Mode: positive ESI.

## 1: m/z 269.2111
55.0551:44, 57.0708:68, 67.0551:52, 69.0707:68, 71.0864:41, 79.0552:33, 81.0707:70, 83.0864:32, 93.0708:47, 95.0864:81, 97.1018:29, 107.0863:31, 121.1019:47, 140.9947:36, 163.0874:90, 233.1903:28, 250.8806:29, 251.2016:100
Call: The ion is C16H29O3+. tR 1.7 min.
Peak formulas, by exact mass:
- 55.0551 C4H7+
- 57.0708 C4H9+
- 67.0551 C5H7+
- 69.0707 C5H9+
- 71.0864 C5H11+
- 79.0552 C6H7+
- 81.0707 C6H9+
- 83.0864 C6H11+
- 93.0708 C7H9+
- 95.0864 C7H11+
- 97.1018 C7H13+
- 107.0863 C8H11+
- 121.1019 C9H13+
- 233.1903 C16H25O+ (loss of 2 H2O)
- 251.2016 C16H27O2+ (loss of H2O)

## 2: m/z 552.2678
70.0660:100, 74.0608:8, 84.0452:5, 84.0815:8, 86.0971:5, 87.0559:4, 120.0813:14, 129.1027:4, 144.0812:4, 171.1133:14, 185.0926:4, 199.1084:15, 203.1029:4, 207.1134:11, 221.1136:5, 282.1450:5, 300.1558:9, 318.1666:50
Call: C25H38N5O9+; most likely C25H37N5O9 as [M+H]+. No structure assigned. Likely class: Polypeptides. tR 2.2 min.
Peak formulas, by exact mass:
- 70.0660 C4H8N+
- 74.0608 C3H8NO+
- 84.0452 C4H6NO+
- 84.0815 C5H10N+
- 86.0971 C5H12N+
- 120.0813 C8H10N+
- 129.1027 C6H13N2O+
- 171.1133 C8H15N2O2+
- 185.0926 C8H13N2O3+
- 199.1084 C9H15N2O3+
- 203.1029 C8H15N2O4+
- 207.1134 C11H15N2O2+
- 221.1136 C8H17N2O5+
- 282.1450 C13H20N3O4+
- 300.1558 C13H22N3O5+
- 318.1666 C13H24N3O6+
Candidates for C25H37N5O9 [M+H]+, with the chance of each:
- CC(O)C(NC(=O)C(NC(=O)C1CCCN1C(=O)C(Cc1ccccc1)NC(=O)C(N)CO)C(C)O)C(=O)O (in silico), p=19%
- not listed, p=81%

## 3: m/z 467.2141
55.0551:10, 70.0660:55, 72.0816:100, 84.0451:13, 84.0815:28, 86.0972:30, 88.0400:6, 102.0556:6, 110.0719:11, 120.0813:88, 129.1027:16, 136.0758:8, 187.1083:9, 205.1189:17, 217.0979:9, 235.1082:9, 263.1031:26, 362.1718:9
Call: C21H31N4O8+; most likely C21H30N4O8 as [M+H]+. No structure assigned. Likely class: Polypeptides. tR 2.2 min.
Peak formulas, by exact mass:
- 55.0551 C4H7+
- 70.0660 C4H8N+
- 72.0816 C4H10N+
- 84.0451 C4H6NO+
- 84.0815 C5H10N+
- 86.0972 C5H12N+
- 88.0400 C3H6NO2+
- 102.0556 C4H8NO2+
- 110.0719 C5H8N3+
- 120.0813 C8H10N+
- 129.1027 C6H13N2O+
- 136.0758 C8H10NO+
- 187.1083 C8H15N2O3+
- 205.1189 C8H17N2O4+
- 217.0979 C12H13N2O2+
- 235.1082 C12H15N2O3+
- 263.1031 C13H15N2O4+
- 362.1718 C18H24N3O5+
Candidates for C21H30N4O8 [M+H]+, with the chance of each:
- CC(C)C(NC(=O)C(CC(=O)O)NC(=O)C(N)Cc1ccccc1)C(=O)NC(CO)C(=O)O (in silico), p=19%
- not listed, p=81%

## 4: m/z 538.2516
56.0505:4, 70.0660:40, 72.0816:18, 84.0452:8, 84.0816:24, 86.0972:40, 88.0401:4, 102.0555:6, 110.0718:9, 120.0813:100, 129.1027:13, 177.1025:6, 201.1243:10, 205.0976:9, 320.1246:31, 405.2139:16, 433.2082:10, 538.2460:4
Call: C24H36N5O9+; most likely C24H35N5O9 as [M+H]+. No structure assigned. Likely class: Polypeptides. tR 2.3 min.
Peak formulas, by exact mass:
- 56.0505 C3H6N+
- 70.0660 C4H8N+
- 72.0816 C4H10N+
- 84.0452 C4H6NO+
- 84.0816 C5H10N+
- 86.0972 C5H12N+
- 102.0555 C4H8NO2+
- 110.0718 C5H8N3+
- 120.0813 C8H10N+
- 129.1027 C6H13N2O+
- 177.1025 C10H13N2O+
- 201.1243 C9H17N2O3+
- 205.0976 C11H13N2O2+
- 320.1246 C15H18N3O5+

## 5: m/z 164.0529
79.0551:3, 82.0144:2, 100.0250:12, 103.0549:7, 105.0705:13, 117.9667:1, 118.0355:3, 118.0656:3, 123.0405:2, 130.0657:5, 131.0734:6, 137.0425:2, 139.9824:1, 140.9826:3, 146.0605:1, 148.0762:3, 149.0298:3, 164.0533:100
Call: C9H10NS+; most likely C9H9NS as [M+H]+. No structure assigned. tR 2.3 min.
Peak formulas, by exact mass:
- 79.0551 C6H7+ (loss of C3H3NS)
- 103.0549 C8H7+ (loss of CH3NS)
- 105.0705 C8H9+ (loss of CHNS)
- 118.0656 C8H8N+ (loss of CH2S)
- 130.0657 C9H8N+ (loss of H2S)
- 131.0734 C9H9N+•
- 137.0425 C8H9S+ (loss of HCN)
- 149.0298 C8H7NS+•
- 164.0533 precursor
Candidates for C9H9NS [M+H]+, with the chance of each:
- Phenethyl isothiocyanate, S=C=NCCc1ccccc1, p=47%
- CC(N=C=S)c1ccccc1, p=5%
- 7-methyl-1,3-dihydroindole-2-thione, Cc1cccc2c1NC(=S)C2, p=5%
- not listed, p=43%

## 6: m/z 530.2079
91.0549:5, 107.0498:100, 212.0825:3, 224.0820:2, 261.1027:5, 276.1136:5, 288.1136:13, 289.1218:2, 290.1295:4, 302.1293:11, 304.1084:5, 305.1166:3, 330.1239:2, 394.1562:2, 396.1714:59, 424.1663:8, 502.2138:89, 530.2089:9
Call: No confident match or formula. tR 2.7 min.

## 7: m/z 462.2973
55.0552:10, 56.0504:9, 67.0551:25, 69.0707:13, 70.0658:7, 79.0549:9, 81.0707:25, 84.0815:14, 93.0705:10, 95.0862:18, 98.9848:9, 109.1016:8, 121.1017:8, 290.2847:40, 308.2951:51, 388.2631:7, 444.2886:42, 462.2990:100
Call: The ion is C23H45NO6P+. Likely class: Glycerophospholipids. tR 2.9 min.
Peak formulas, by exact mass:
- 55.0552 C4H7+
- 56.0504 C3H6N+
- 67.0551 C5H7+
- 69.0707 C5H9+
- 70.0658 C4H8N+
- 79.0549 C6H7+
- 81.0707 C6H9+
- 84.0815 C5H10N+
- 93.0705 C7H9+
- 95.0862 C7H11+
- 98.9848 H4O4P+
- 109.1016 C8H13+
- 121.1017 C9H13+
- 290.2847 C20H36N+
- 308.2951 C20H38NO+
- 388.2631 C20H39NO4P+ (loss of C3H6O2)
- 444.2886 C23H43NO5P+ (loss of H2O)
- 462.2990 precursor

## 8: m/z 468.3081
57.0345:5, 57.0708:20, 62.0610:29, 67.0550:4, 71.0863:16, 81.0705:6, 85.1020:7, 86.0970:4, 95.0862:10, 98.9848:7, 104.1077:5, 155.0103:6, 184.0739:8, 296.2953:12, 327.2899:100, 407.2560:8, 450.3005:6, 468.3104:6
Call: The ion is C22H47NO7P+. Likely class: Glycerophospholipids. tR 3.0 min.
Peak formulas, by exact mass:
- 57.0345 C3H5O+
- 57.0708 C4H9+
- 62.0610 C2H8NO+
- 67.0550 C5H7+
- 71.0863 C5H11+
- 81.0705 C6H9+
- 85.1020 C6H13+
- 86.0970 C5H12N+
- 95.0862 C7H11+
- 98.9848 H4O4P+
- 104.1077 C5H14NO+
- 155.0103 C3H8O5P+
- 184.0739 C5H15NO4P+
- 296.2953 C19H38NO+
- 327.2899 C20H39O3+
- 407.2560 C20H40O6P+ (loss of C2H7NO)
- 450.3005 C22H45NO6P+ (loss of H2O)
- 468.3104 precursor

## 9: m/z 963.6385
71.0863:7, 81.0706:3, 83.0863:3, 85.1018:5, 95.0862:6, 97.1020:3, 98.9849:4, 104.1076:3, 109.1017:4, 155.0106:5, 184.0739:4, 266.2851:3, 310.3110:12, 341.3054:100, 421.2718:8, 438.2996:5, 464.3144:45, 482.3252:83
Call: The ion is C46H97N2O14P2+. Likely class: Glycerophospholipids. tR 3.0 min.
Peak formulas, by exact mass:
- 71.0863 C5H11+
- 85.1018 C6H13+
- 95.0862 C7H11+
- 98.9849 H4O4P+
- 155.0106 C3H8O5P+
- 310.3110 C20H40NO+
- 341.3054 C21H41O3+
- 438.2996 C21H45NO6P+
- 464.3144 C23H47NO6P+

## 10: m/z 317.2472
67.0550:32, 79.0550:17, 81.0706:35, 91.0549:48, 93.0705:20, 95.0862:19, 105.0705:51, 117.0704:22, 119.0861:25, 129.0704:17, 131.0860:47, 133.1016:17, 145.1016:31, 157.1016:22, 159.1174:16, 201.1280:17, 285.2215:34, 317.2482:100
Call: The ion is C21H33O2+. tR 3.2 min.
Peak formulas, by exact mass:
- 67.0550 C5H7+
- 79.0550 C6H7+
- 81.0706 C6H9+
- 91.0549 C7H7+
- 93.0705 C7H9+
- 95.0862 C7H11+
- 105.0705 C8H9+
- 117.0704 C9H9+
- 119.0861 C9H11+
- 129.0704 C10H9+
- 131.0860 C10H11+
- 133.1016 C10H13+
- 145.1016 C11H13+
- 157.1016 C12H13+
- 159.1174 C12H15+
- 201.1280 C14H17O+
- 285.2215 C20H29O+ (loss of CH4O)
- 317.2482 precursor

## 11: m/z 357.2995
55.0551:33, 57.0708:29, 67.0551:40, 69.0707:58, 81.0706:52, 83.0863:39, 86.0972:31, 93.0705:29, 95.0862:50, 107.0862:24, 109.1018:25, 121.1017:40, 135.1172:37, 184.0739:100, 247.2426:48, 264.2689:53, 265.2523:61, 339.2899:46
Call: Best formula C21H40O4 as [M+H]+; not identified further. tR 3.3 min.
Peak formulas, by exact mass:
- 55.0551 C4H7+
- 57.0708 C4H9+
- 67.0551 C5H7+
- 69.0707 C5H9+
- 81.0706 C6H9+
- 83.0863 C6H11+
- 93.0705 C7H9+
- 95.0862 C7H11+
- 107.0862 C8H11+
- 109.1018 C8H13+
- 121.1017 C9H13+
- 135.1172 C10H15+
- 247.2426 C18H31+
- 339.2899 C21H39O3+ (loss of H2O)

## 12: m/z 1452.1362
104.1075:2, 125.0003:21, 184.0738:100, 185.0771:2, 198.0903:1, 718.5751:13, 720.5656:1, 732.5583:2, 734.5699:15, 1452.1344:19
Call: Unassigned. tR 4.3 min.

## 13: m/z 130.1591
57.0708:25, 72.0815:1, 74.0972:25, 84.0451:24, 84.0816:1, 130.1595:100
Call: The ion is C8H20N+. Likely class: Organonitrogen compounds. tR 4.7 min.
Peak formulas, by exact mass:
- 57.0708 C4H9+ (loss of C4H11N)
- 74.0972 C4H12N+ (loss of C4H8)
- 130.1595 precursor

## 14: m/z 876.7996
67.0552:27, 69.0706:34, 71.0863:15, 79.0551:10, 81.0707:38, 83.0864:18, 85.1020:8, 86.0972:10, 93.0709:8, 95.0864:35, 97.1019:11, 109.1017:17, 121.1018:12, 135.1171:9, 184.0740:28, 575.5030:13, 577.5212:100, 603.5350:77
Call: The ion is C55H106NO6+. Likely class: Glycerolipids. tR 5.3 min.
Peak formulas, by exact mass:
- 67.0552 C5H7+
- 69.0706 C5H9+
- 71.0863 C5H11+
- 79.0551 C6H7+
- 81.0707 C6H9+
- 83.0864 C6H11+
- 85.1020 C6H13+
- 93.0709 C7H9+
- 95.0864 C7H11+
- 97.1019 C7H13+
- 109.1017 C8H13+
- 121.1018 C9H13+
- 135.1171 C10H15+
- 184.0740 C9H12O4+•
- 577.5212 C37H69O4+
- 603.5350 C39H71O4+

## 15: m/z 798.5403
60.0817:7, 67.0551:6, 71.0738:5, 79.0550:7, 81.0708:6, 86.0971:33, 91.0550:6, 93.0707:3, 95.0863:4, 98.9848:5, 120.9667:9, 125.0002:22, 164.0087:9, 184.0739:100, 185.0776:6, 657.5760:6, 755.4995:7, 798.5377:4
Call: The ion is C45H78NNaO7P+. Likely class: Glycerophospholipids. This ion alone may not settle the call. tR 5.4 min.
Peak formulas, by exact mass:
- 60.0817 C3H10N+
- 67.0551 C5H7+
- 79.0550 C6H7+
- 81.0708 C6H9+
- 86.0971 C5H12N+
- 91.0550 C7H7+
- 95.0863 C7H11+
- 164.0087 C2H8NNaO4P+
- 755.4995 C43H73NaO7P+ (loss of C2H5N)
- 798.5377 precursor

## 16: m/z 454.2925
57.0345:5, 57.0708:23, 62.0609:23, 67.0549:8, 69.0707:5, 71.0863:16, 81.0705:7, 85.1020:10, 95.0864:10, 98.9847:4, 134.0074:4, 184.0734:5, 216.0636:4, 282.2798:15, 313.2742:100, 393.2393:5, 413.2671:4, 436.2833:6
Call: The ion is C21H45NO7P+. Likely class: Glycerophospholipids. tR 5.7 min.
Peak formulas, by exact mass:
- 57.0345 C3H5O+
- 57.0708 C4H9+
- 62.0609 C2H8NO+
- 67.0549 C5H7+
- 69.0707 C5H9+
- 71.0863 C5H11+
- 81.0705 C6H9+
- 85.1020 C6H13+
- 95.0864 C7H11+
- 98.9847 H4O4P+
- 184.0734 C5H15NO4P+
- 216.0636 C5H15NO6P+
- 282.2798 C18H36NO+
- 313.2742 C19H37O3+
- 413.2671 C19H42O7P+ (loss of C2H3N)
- 436.2833 C21H43NO6P+ (loss of H2O)

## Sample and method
Source: Mus musculus
Mass spectrometer: Q Exactive Plus
This injection: extract: methanol-water then dichloromethane-methanol; treatment: uninfected control; method: C8 reverse phase, positive polarity, ddMS2, Q Exactive Plus; material: lung tissue; health: healthy; latitude and longitude as deposited: 35.19 N, 97.44 W
Dataset: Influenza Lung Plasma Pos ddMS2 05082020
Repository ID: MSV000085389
